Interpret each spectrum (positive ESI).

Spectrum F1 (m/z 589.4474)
81.070 10 C6H9+
93.070 12 C7H9+
95.049 7 C6H7O+
95.086 9 C7H11+
107.086 9 C8H11+
121.101 10 C9H13+
133.101 8 C10H13+
135.117 8 C10H15+
149.133 7 C11H17+
151.112 15 C10H15O+
161.133 6 C12H17+
179.143 6 C12H19O+
277.216 100 C18H29O2+
295.227 45 C18H31O3+
Annotation: Ion formula C36H61O6+; adduct and structure open. RT 20.0 min.

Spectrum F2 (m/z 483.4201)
81.070 8 C6H9+
93.070 5 C7H9+
95.086 32 C7H11+
105.070 12 C8H9+
107.086 13 C8H11+
109.101 22 C8H13+
119.086 100 C9H11+
121.101 13 C9H13+
133.101 29 C10H13+
135.117 8 C10H15+
147.117 22 C11H15+
161.133 46 C12H17+
175.148 7 C13H19+
203.180 40 C15H23+
Annotation: Ion formula probably C33H55O2+. RT 20.0 min.

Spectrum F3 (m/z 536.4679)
95.086 61 C7H11+
105.070 15 C8H9+
107.086 29 C8H11+
109.101 45 C8H13+
119.086 100 C9H11+
121.101 21 C9H13+
125.096 21 C8H13O+
133.101 38 C10H13+
135.117 21 C10H15+
147.117 34 C11H15+
161.133 80 C12H17+
175.148 17 C13H19+
203.180 96 C15H23+
221.190 14 C15H25O+
Annotation: C33H62NO4+; most likely C33H58O4 as [M+NH4]+. No structure assigned. RT 20.0 min.

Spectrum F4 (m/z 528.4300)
81.070 15 C6H9+
83.086 13 C6H11+
93.070 4 C7H9+
95.086 18 C7H11+
97.101 9 C7H13+
109.101 77 C8H13+
121.101 8 C9H13+
135.117 8 C10H15+
155.106 16 C9H15O2+
173.118 29 C9H17O3+
229.144 94 C12H21O4+
265.252 7 C18H33O+
339.290 100 C21H39O3+
493.389 88 C30H53O5+
Annotation: C30H58NO6+; most likely C30H54O6 as [M+NH4]+. No structure assigned. Class: Glycerolipids. RT 20.0 min.

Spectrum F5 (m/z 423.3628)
95.086 14 C7H11+
145.101 15 C11H13+
157.101 29 C12H13+
159.117 22 C12H15+
171.117 16 C13H15+
183.117 17 C14H15+
185.132 13 C14H17+
269.226 25 C20H29+
297.221 100 C21H29O+
309.257 26 C23H33+
311.237 16 C22H31O+
311.273 29 C23H35+
405.352 20 C30H45+
423.362 46 C30H47O+ precursor
Annotation: Ion formula C30H47O+; adduct and structure open. RT 20.1 min.

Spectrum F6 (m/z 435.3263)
95.086 18 C7H11+
109.101 14 C8H13+
141.070 27 C11H9+
177.164 14 C13H21+
183.117 16 C14H15+
253.195 15 C19H25+
255.138 22 C17H19O2+
271.169 14 C18H23O2+
297.185 75 C20H25O2+
311.201 17 C21H27O2+
335.274 21 C25H35+
389.320 64 C29H41+
407.333 13 C29H43O+
435.326 100 C30H43O2+ precursor
Annotation: Ion formula C30H43O2+; adduct and structure open. RT 20.1 min.

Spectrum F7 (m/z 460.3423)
79.055 3
81.070 3
91.054 4
93.070 2
95.086 3
105.070 4
107.086 73 C8H11+
109.101 2
117.070 3
135.080 23 C9H11O+
163.076 100 C10H11O2+
425.307 3
Annotation: Ion formula C28H46NO4+; adduct and structure open. RT 20.1 min.

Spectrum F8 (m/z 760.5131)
79.054 4
81.070 22 C6H9+
83.086 8 C6H11+
85.101 7 C6H13+
93.070 5 C7H9+
95.086 23 C7H11+
97.101 4 C7H13+
107.086 3
109.101 12 C8H13+
121.101 3
123.117 6 C9H15+
313.274 4
350.269 5 C21H36NO3+
575.504 100 C37H67O4+
Annotation: [M+H]+ of PS 34:2, C40H74NO10P (rule-based lipid annotation). Sum composition; the individual chains are not resolved. RT 20.1 min.

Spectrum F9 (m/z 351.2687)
81.070 37 C6H9+
93.070 39 C7H9+
95.086 58 C7H11+
105.070 55 C8H9+
107.086 63 C8H11+
109.101 52 C8H13+
119.086 100 C9H11+
121.101 57 C9H13+
131.086 38 C10H11+
133.101 44 C10H13+
145.101 50 C11H13+
147.117 39 C11H15+
157.101 52 C12H13+
161.096 61 C11H13O+
Annotation: Ion formula C25H35O+; adduct and structure open. RT 20.2 min.

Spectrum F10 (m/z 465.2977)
107.086 15 C8H11+
117.070 2
135.080 19 C9H11O+
163.076 71 C10H11O2+
185.057 5 C10H10NaO2+
203.068 27 C10H12NaO3+
465.297 100 C28H42NaO4+ precursor
Annotation: Ion formula C28H42NaO4+; adduct and structure open. This ion alone may not settle the call. RT 20.2 min.

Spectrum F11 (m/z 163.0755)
79.054 15 C6H7+
83.049 10 C5H7O+
91.054 18 C7H7+
93.070 8 C7H9+
105.070 14 C8H9+
107.049 10 C7H7O+
107.086 100 C8H11+
109.065 5 C7H9O+
115.054 6 C9H7+
117.070 22 C9H9+
121.065 7 C8H9O+
135.080 73 C9H11O+
145.065 5 C10H9O+
163.076 43 C10H11O2+ precursor
Annotation: Ion formula C10H11O2+; adduct and structure open. RT 20.2 min.

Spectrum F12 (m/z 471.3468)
81.070 7 C6H9+
83.086 17 C6H11+
91.909 7
150.968 5
163.148 7 C12H19+
225.127 6 C16H17O+
257.153 7 C17H21O2+
265.159 22
297.184 7 C20H25O2+
328.203 6
329.211 54 C21H29O3+
421.310 31 C29H41O2+
430.280 9
453.336 100 C30H45O3+
Annotation: Ion formula C30H47O4+; adduct and structure open. Class: Steroids and steroid derivatives. RT 20.2 min.

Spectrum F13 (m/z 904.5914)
79.055 5 C6H7+
81.070 27 C6H9+
83.086 8 C6H11+
91.054 4 C7H7+
93.070 9 C7H9+
95.085 24 C7H11+
97.101 8 C7H13+
109.101 9 C8H13+
121.101 8 C9H13+
122.060 4 C7H8NO+
188.092 8 C8H14NO4+
220.037 18 C7H11NO5P+
265.252 4 C18H33O+
601.520 100 C39H69O4+
Annotation: C47H87NO13P+; most likely C47H86NO13P as [M+H]+. No structure assigned. RT 20.3 min.
Possible structures for C47H86NO13P [M+H]+ (probability): CCCCCC=CCC=CCCCCCCCC(=O)OC(COC(=O)CCCCCCCC=CCCCCCCCC)COP(=O)(O)OCCNCC1(O)OCC(O)C(O)C1O (in silico): 21%; CCCCCC=CCC=CCC=CCCCCCCC(=O)OC(COC(=O)CCCCCCCCCCCCCCC)COP(=O)(O)OCCNCC1(O)OCC(O)C(O)C1O: 6%; not listed: 73%

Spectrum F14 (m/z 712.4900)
79.055 12 C6H7+
81.070 28 C6H9+
91.054 7 C7H7+
93.070 17 C7H9+
95.086 30 C7H11+
107.086 13 C8H11+
109.101 15 C8H13+
119.086 8 C9H11+
121.101 16 C9H13+
135.117 10 C10H15+
149.133 7 C11H17+
261.222 10 C18H29O+
337.275 7 C21H37O3+
597.488 100
Annotation: Ion formula C39H71NO8P+; adduct and structure open. Class: Glycerophospholipids. RT 20.3 min.

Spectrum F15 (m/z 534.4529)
81.070 23 C6H9+
95.086 52 C7H11+
105.070 26 C8H9+
107.086 31 C8H11+
109.101 30 C8H13+
119.086 51 C9H11+
121.101 21 C9H13+
145.101 38 C11H13+
159.117 31 C12H15+
161.133 27 C12H17+
175.148 78 C13H19+
177.164 41 C13H21+
201.164 87 C15H21+
219.175 100 C15H23O+
Annotation: Ion formula C33H60NO4+; adduct and structure open. RT 20.3 min.

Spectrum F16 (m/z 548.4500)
81.070 7 C6H9+
83.086 5 C6H11+
85.101 4
95.086 11 C7H11+
97.101 2
109.101 36 C8H13+
173.117 11 C9H17O3+
239.237 4 C16H31O+
467.373 100 C28H51O5+
484.401 4 C28H54NO5+
Annotation: C30H62NO7+; most likely C30H58O7 as [M+NH4]+. No structure assigned. RT 20.4 min.

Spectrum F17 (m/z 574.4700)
81.070 6 C6H9+
83.086 6 C6H11+
93.070 4
95.086 10 C7H11+
97.101 2
109.101 29 C8H13+
121.101 5 C9H13+
135.117 5 C10H15+
155.107 3
173.117 10 C9H17O3+
493.389 100 C30H53O5+
510.414 3
Annotation: C32H64NO7+; most likely C32H60O7 as [M+NH4]+. No structure assigned. RT 20.4 min.

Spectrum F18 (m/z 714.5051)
79.055 9 C6H7+
81.070 41 C6H9+
83.086 10 C6H11+
93.070 15 C7H9+
95.086 33 C7H11+
107.086 11 C8H11+
109.101 17 C8H13+
121.101 11 C9H13+
123.117 9 C9H15+
133.101 7 C10H13+
135.117 11 C10H15+
263.237 9 C18H31O+
573.489 48 C37H65O4+
599.503 100
Annotation: PE 34:3, C39H72NO8P, [M+H]+; phosphatidylethanolamine by its class-specific fragments. RT 20.4 min.

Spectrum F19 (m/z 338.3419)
81.070 37 C6H9+
83.086 59 C6H11+
95.086 39 C7H11+
97.101 61 C7H13+
100.076 21 C5H10NO+
109.101 28 C8H13+
111.117 30 C8H15+
114.091 27 C6H12NO+
121.101 24 C9H13+
135.117 35 C10H15+
149.133 24 C11H17+
303.305 43 C22H39+
321.316 53 C22H41O+
338.342 100 C22H44NO+ precursor
Annotation: C22H44NO+; most likely C22H43NO as [M+H]+. No structure assigned. RT 20.4 min.

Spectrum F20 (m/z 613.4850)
81.070 25 C6H9+
93.070 22 C7H9+
95.086 23 C7H11+
107.086 8 C8H11+
109.101 15 C8H13+
119.086 19 C9H11+
133.102 9 C10H13+
135.117 15 C10H15+
145.101 17 C11H13+
147.117 16 C11H15+
161.133 15 C12H17+
173.132 13 C13H17+
521.435 15 C36H57O2+
613.486 100 C39H65O5+ precursor
Annotation: Ion formula C39H65O5+; adduct and structure open. RT 20.5 min.

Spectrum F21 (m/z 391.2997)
81.070 18 C6H9+
83.086 23 C6H11+
95.086 13 C7H11+
135.092 13
145.101 18 C11H13+
149.024 14
173.096 27 C12H13O+
183.117 17 C14H15+
197.133 14 C15H17+
237.164 20 C18H21+
239.180 92 C18H23+
267.175 94 C19H23O+
363.306 37 C27H39+
391.300 100 C28H39O+ precursor
Annotation: Ion formula probably C28H39O+. RT 20.5 min.

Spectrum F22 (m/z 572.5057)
79.055 24 C6H7+
81.070 88 C6H9+
95.086 60 C7H11+
105.070 31 C8H9+
109.102 29 C8H13+
131.086 34 C10H11+
133.101 29 C10H13+
145.102 36 C11H13+
257.226 75 C19H29+
274.253 45 C19H32N+
275.237 27 C19H31O+
280.263 100 C18H34NO+
554.493 86 C37H64NO2+
572.500 24 C37H66NO3+ precursor
Annotation: Ion formula probably C37H66NO3+. RT 20.5 min.

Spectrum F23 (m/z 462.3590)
107.086 60 C8H11+
135.081 28 C9H11O+
163.076 100 C10H11O2+
283.265 2
427.320 2
Annotation: Ion formula C28H48NO4+; adduct and structure open. RT 20.5 min.

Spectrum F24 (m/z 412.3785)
86.097 18 C5H12N+
104.107 8 C5H14NO+
128.107 43 C7H14NO+
146.118 100 C7H16NO2+
Annotation: C25H50NO3+; most likely C25H49NO3 as [M+H]+. No structure assigned. Class: Fatty Acyls. RT 20.5 min.

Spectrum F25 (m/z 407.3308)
83.086 33 C6H11+
109.101 11 C8H13+
125.133 10 C9H17+
155.086 40 C12H11+
157.102 32 C12H13+
183.117 13 C14H15+
195.117 31 C15H15+
197.133 22 C15H17+
209.132 37 C16H17+
223.148 9 C17H19+
249.164 18 C19H21+
251.180 100 C19H23+
375.306 22 C28H39+
407.330 11 C29H43O+ precursor
Annotation: Ion formula C29H43O+; adduct and structure open. RT 20.6 min.
Possible structures for C29H46O3 [M+H-2H2O]+ (probability): COC1C=C2C(=CCC3(C)C2CCC3C(C)C=CC(C)C(C)C)C2(C)CCC(O)CC12O: 13%; COC1C2=C3CCC(C(C)C=CC(C)C(C)C)C3(C)CCC2C2(C)CCC(O)CC23OC13: 4%; not listed: 83%

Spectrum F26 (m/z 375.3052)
83.086 51 C6H11+
155.086 20 C12H11+
157.102 47 C12H13+
183.117 15 C14H15+
197.132 18 C15H17+
209.133 22 C16H17+
221.133 17 C17H17+
235.149 18 C18H19+
249.164 56 C19H21+
250.173 18 C19H22+•
251.180 24 C19H23+
263.180 14 C20H23+
305.226 9 C23H29+
375.305 100 C28H39+ precursor
Annotation: Ion formula C28H39+; adduct and structure open. RT 20.6 min.

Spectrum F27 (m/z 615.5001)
79.055 9 C6H7+
81.070 22 C6H9+
93.070 14 C7H9+
95.086 22 C7H11+
105.070 10 C8H9+
107.086 12 C8H11+
109.101 13 C8H13+
119.086 14 C9H11+
121.101 17 C9H13+
131.086 11 C10H11+
133.101 10 C10H13+
145.101 9 C11H13+
597.489 12 C39H65O4+
615.499 100 C39H67O5+ precursor
Annotation: Ion formula C39H67O5+; adduct and structure open. RT 20.7 min.

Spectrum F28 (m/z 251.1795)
91.915 1
155.086 11 C12H11+
157.101 13 C12H13+
165.070 1
169.101 2 C13H13+
181.101 2 C14H13+
183.118 8 C14H15+
195.117 47 C15H15+
196.124 2
209.133 20 C16H17+
221.132 1
223.149 6 C17H19+
236.155 2
251.180 100 C19H23+ precursor
Annotation: Ion formula C19H23+; adduct and structure open. May be an in-source fragment. RT 20.7 min.

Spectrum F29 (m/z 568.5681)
81.070 8
95.086 12 C7H11+
266.284 27 C18H36N+
281.295 9
282.279 23
284.295 78 C18H38NO+
299.305 9
302.304 7 C18H40NO2+
383.141 5
439.204 11
532.546 6 C36H70NO+
537.534 7
550.556 100 C36H72NO2+
568.565 6 C36H74NO3+ precursor
Annotation: Level 3: C36H73NO3 | [M+H]+ | Cer 36:0;O2 or isomer. RT 20.7 min.

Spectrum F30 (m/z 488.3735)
81.070 4 C6H9+
83.086 4
93.070 3
95.086 3
107.085 4
109.101 3
149.133 4 C11H17+
157.101 18 C12H13+
159.117 14 C12H15+
171.117 5 C13H15+
173.097 5 C12H13O+
175.112 3
377.321 100 C28H41+
393.314 6 C28H41O+
Annotation: Ion formula probably C30H50NO4+. RT 20.7 min.

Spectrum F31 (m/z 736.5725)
81.070 11 C6H9+
95.085 11 C7H11+
105.070 7 C8H9+
119.085 7 C9H11+
133.101 9 C10H13+
259.242 15 C19H31+
276.269 100 C19H34N+
280.263 36 C18H34NO+
294.278 7 C19H36NO+
376.321 9 C24H42NO2+
510.503 16 C36H64N+
538.498 40 C37H64NO+
556.509 24 C37H66NO2+
558.524 7 C37H68NO2+
Annotation: C43H78NO8+; most likely C43H77NO8 as [M+H]+. No structure assigned. RT 20.8 min.

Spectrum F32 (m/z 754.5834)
81.070 12 C6H9+
95.086 13 C7H11+
105.070 9 C8H9+
133.101 10 C10H13+
259.242 16 C19H31+
276.268 100 C19H34N+
280.263 46 C18H34NO+
294.279 9 C19H36NO+
376.321 12 C24H42NO2+
510.504 14 C36H64N+
526.498 9 C36H64NO+
538.498 35
556.509 29 C37H66NO2+
574.520 12 C37H68NO3+
Annotation: C43H80NO9+; most likely C43H79NO9 as [M+H]+. No structure assigned. RT 20.8 min.

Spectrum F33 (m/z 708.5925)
81.070 6 C6H9+
83.086 6 C6H11+
93.070 5 C7H9+
95.086 6 C7H11+
107.086 7 C8H11+
109.101 4 C8H13+
145.102 5 C11H13+
149.132 4 C11H17+
157.101 22 C12H13+
159.117 18 C12H15+
171.117 8 C13H15+
173.096 7 C12H13O+
377.320 100 C28H41+
393.316 9 C28H41O+
Annotation: C46H78NO4+; most likely C46H74O4 as [M+NH4]+. No structure assigned. Class: Steroids and steroid derivatives. RT 20.8 min.
Possible structures for C46H74O4 [M+NH4]+ (probability): CCCCCC=CCC=CCCCCCCCC(=O)OC1CCC2(C)C3CCC4(C)C(C(C)C=CC(C)C(C)C)CCC4C34C=CC2(C1)OO4: 24%; Erinarol C, CCC=CCC=CCC=CCCCCCCCC(=O)OC1C=C2C3CCC(C(C)C=CC(C)C(C)C)C3(C)CCC2C2(C)CCC(O)CC12O: 4%; not listed: 72%

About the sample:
Species: Fusarium culmorum
Mass spectrometer: Q-Exactive
Preparation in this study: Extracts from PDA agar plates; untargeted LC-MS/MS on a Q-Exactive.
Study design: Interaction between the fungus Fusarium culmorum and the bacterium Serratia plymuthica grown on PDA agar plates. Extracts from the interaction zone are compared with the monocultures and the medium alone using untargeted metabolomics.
Treatment: monoculture
Medium: PDA agar
Title: Fusarium - Serratia Interaction
Tags: Fusarium, Serratia, Microbial Interaction, Non-targted Metabolomics
